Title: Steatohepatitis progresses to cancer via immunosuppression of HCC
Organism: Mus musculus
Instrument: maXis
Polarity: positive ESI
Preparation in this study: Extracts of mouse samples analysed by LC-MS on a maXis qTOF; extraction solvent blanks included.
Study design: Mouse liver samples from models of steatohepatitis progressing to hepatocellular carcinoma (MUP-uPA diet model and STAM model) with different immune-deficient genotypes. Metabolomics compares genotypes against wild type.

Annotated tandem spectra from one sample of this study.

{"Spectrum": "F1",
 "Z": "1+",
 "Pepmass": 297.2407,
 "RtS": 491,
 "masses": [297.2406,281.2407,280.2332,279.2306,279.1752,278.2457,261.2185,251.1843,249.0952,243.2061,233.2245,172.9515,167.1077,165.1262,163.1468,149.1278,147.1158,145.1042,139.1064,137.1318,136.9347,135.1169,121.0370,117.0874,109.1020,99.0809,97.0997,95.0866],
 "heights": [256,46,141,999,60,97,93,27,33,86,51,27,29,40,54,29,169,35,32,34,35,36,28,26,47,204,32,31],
 "assignment": ["precursor","","","C18H31O2+ loss of H2O","","","C18H29O+ loss of 2 H2O","","","","C17H29+ loss of CH2O2 + H2O","","","","C12H19+","","C11H15+","","","","","","","","C8H13+","C6H11O+","",""]}
Assignment: Ion C18H33O3+, likely [M+H]+ of C18H32O3; structure open.

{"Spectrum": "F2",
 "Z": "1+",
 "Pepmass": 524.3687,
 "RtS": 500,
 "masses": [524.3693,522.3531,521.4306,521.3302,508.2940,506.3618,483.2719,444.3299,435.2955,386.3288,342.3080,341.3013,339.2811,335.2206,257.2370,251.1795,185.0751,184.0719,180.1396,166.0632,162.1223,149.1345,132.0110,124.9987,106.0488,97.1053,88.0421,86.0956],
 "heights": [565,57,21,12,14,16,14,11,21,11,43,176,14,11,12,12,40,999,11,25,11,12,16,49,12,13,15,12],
 "assignment": ["precursor","","","","","","","","","","","C21H41O3+","","","","","","C5H15NO4P+","","","","","","C2H6O4P+","","","",""]}
Assignment: Ion formula C26H55NO7P+; adduct and structure open.

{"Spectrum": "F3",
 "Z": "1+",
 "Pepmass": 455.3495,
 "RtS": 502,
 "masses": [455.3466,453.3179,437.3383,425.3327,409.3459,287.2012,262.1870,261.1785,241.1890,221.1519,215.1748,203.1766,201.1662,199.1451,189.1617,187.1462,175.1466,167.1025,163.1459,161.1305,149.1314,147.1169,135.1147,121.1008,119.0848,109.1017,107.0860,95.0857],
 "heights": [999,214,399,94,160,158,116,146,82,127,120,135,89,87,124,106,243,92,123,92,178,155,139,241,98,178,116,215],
 "assignment": ["precursor","","C30H45O2+ loss of H2O","","C29H45O+ loss of CH2O2","C19H27O2+","","","","C14H21O2+","","C15H23+","","","C14H21+","C14H19+","C13H19+","","C12H19+","C12H17+","C11H17+","C11H15+","C10H15+","C9H13+","C9H11+","C8H13+","C8H11+","C7H11+"]}
Assignment: Ion formula C30H47O3+; adduct and structure open.
Ranked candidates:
- Hederagenin, CC1(C)CCC2(C(=O)O)CCC3(C)C(=CCC4C5(C)CCC(O)C(C)(CO)C5CCC43C)C2C1 as [M+H-H2O]+: 0.46
- Betulonic acid, C=C(C)C1CCC2(C(=O)O)CCC3(C)C(CCC4C5(C)CCC(=O)C(C)(C)C5CCC43C)C12 as [M+H]+: 0.06
- Maslinic acid, CC1(C)CCC2(C(=O)O)CCC3(C)C(=CCC4C5(C)CC(O)C(O)C(C)(C)C5CCC43C)C2C1 as [M+H-H2O]+: 0.05
- azukisapogenol, CC1(C(=O)O)CCC2(C)CCC3(C)C(=CCC4C5(C)CCC(O)C(C)(CO)C5CCC43C)C2C1 as [M+H-H2O]+: 0.04
- something else: 0.39

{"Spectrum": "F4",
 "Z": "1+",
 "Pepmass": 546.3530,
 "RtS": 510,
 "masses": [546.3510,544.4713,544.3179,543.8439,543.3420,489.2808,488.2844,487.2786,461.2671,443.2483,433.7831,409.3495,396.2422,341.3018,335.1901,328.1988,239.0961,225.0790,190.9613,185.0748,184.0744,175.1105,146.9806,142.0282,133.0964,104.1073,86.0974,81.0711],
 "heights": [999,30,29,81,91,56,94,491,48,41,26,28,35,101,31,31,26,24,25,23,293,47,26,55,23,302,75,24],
 "assignment": ["precursor","","","","","","","C23H45NaO7P+ loss of C3H9N","","C21H41NaO6P+","","","","C21H41O3+","","C15H32NNaO3P+","","","","","C12H10NO+","C12H15O+","C2H5NaO4P+","","","C5H14NO+","C5H12N+",""]}
Assignment: [M+Na]+ of LPC 18:0, C26H54NO7P.

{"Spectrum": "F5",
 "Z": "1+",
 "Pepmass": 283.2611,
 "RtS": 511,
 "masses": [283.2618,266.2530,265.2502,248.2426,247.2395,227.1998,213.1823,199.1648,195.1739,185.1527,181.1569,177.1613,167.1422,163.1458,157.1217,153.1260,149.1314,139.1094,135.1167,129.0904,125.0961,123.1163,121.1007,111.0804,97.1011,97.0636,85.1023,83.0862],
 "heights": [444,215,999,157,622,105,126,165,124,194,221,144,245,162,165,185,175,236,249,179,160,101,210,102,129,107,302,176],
 "assignment": ["precursor","","C18H33O+ loss of H2O","","C18H31+ loss of 2 H2O","C14H27O2+ loss of C4H8","C13H25O2+ loss of C5H10","","C13H23O+ loss of C5H12O","C11H21O2+ loss of C7H14","C12H21O+","","C11H19O+","","C9H17O2+","C10H17O+","C11H17+","","C10H15+","C7H13O2+","C8H13O+","C9H15+","C9H13+","C7H11O+","C7H13+","C6H9O+","","C6H11+"]}
Assignment: Ion formula C18H35O2+; adduct and structure open.

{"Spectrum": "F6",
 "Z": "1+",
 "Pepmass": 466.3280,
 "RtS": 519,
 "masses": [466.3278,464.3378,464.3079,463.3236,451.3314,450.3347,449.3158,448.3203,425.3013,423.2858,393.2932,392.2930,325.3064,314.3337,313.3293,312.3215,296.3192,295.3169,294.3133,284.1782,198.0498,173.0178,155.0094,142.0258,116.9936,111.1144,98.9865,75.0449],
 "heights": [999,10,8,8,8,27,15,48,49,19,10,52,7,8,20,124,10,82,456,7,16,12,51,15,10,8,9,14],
 "assignment": ["precursor","","","","","","","C23H47NO5P+ loss of H2O","C21H46O6P+ loss of C2H3N","C21H44O6P+ loss of C2H5N","","C20H43NO4P+ loss of C3H6O2","","","","C20H42NO+","","","C20H40N+","","","","C3H8O5P+","","","","",""]}
Assignment: Ion C23H49NO6P+, likely [M+H]+ of C23H48NO6P; structure open. Likely class: Glycerophospholipids.
Ranked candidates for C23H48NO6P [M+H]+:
- CCCCCCCCC=CCCCCCCCCNCCOP(=O)(O)OCC(O)CO (in silico): 0.09
- something else: 0.91

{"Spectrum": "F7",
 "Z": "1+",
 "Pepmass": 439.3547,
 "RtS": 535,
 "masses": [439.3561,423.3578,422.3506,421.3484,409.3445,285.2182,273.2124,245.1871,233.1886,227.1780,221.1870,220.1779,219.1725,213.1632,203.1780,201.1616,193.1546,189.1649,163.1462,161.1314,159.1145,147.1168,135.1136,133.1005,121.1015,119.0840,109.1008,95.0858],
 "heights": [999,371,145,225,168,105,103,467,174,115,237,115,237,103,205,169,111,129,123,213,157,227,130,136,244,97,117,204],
 "assignment": ["precursor","","","","C29H45O+ loss of CH2O","C20H29O+","","C17H25O+","C16H25O+","C17H23+","C15H25O+","","C15H23O+","C16H21+","C15H23+","C15H21+","","","C12H19+","C12H17+","C12H15+","C11H15+","","C10H13+","C9H13+","C9H11+","C8H13+","C7H11+"]}
Assignment: Ion formula C30H47O2+; adduct and structure open. Likely class: Prenol lipids.

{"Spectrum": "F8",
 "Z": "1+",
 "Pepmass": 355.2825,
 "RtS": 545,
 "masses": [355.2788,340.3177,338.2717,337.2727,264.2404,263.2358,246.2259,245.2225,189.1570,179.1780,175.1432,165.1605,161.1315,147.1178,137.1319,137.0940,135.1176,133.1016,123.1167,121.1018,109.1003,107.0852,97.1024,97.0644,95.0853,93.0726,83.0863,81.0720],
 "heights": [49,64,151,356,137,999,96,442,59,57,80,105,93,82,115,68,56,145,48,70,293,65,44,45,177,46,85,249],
 "assignment": ["precursor","","","C21H37O3+ loss of H2O","","C18H31O+ loss of C3H8O3","","","","C13H23+","","","C12H17+","","C10H17+","C9H13O+","C10H15+","C10H13+","C9H15+","C9H13+","C8H13+","C8H11+","","C6H9O+","C7H11+","","C6H11+",""]}
Assignment: Ion C21H39O4+, likely [M+H]+ of C21H38O4; structure open. Likely class: Fatty Acyls.

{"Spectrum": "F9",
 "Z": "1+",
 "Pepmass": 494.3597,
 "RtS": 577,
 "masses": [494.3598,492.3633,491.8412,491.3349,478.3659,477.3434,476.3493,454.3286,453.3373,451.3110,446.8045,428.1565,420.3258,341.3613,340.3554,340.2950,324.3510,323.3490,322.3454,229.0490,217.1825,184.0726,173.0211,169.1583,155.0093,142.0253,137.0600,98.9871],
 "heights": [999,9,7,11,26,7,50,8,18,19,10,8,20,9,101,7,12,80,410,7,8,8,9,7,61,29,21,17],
 "assignment": ["precursor","","","","","","C25H51NO5P+ loss of H2O","","","","","","","","C22H46NO+","","","","C22H44N+","","","","","","C3H8O5P+","","",""]}
Assignment: Tentative: LPE O-20:1 (C25H52NO6P, [M+H]+).

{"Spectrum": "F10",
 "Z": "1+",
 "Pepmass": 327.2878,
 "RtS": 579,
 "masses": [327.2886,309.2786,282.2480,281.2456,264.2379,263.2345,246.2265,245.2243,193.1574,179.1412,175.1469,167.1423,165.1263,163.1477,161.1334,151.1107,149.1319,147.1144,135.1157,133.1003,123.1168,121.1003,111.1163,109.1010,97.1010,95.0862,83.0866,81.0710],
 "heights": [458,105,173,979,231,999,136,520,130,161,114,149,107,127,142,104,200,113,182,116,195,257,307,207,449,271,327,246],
 "assignment": ["precursor","C20H37O2+ loss of H2O","","C18H33O2+ loss of C2H6O","","C18H31O+ loss of C2H8O2","","C18H29+ loss of C2H10O3","","C12H19O+","C13H19+","C11H19O+","C11H17O+","C12H19+","","C10H15O+","C11H17+","","C10H15+","C10H13+","C9H15+","C9H13+","C8H15+","C8H13+","C7H13+","C7H11+","",""]}
Assignment: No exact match. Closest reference: FA 18:2 ethyl ester ([M+H]+ 309.2788), shifted by +18.0106 (+H2O). That gives C20H39O3+. The link is tentative.

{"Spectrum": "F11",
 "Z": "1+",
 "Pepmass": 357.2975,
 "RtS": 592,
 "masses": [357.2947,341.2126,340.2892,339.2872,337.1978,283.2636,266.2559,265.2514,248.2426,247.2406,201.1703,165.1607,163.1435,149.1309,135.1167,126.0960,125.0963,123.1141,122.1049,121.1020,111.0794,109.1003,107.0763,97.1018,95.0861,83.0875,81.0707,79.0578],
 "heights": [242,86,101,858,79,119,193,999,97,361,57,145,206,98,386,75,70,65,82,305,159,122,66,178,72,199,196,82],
 "assignment": ["precursor","","","C21H39O3+ loss of H2O","","C18H35O2+ loss of C3H6O2","","C18H33O+ loss of C3H8O3","","C18H31+","","","","C11H17+","C10H15+","","C8H13O+","","","","C7H11O+","C8H13+","","C7H13+","C7H11+","","C6H9+",""]}
Assignment: Tentative: MG 18:1 (C21H40O4, [M+H]+).

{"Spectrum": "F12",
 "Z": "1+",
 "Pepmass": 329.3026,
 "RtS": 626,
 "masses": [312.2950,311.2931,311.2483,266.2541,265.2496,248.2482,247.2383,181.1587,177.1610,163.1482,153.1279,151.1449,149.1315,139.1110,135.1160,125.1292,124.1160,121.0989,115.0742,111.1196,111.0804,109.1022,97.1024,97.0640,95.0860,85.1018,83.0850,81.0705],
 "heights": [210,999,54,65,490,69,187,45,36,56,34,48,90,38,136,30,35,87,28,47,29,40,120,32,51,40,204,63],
 "assignment": ["","C20H39O2+ loss of H2O","","","C18H33O+ loss of C2H8O2","","C18H31+ loss of C2H10O3","","","C12H19+","C10H17O+","","C11H17+","C9H15O+","C10H15+","","","","C6H11O2+","","C7H11O+","","","C6H9O+","C7H11+","C6H13+","C6H11+","C6H9+"]}
Assignment: Level 3: related to the [M+H]+ ion of Methyl 12-hydroxyoctadecanoate, CCCCCCC(O)CCCCCCCCCCC(=O)OC, with +CH2 (+14.0157 Da). Likely C20H40O3, observed as [M+H]+. Reads as one more CH2 (methylated form or homolog). The scaffold is a hypothesis.
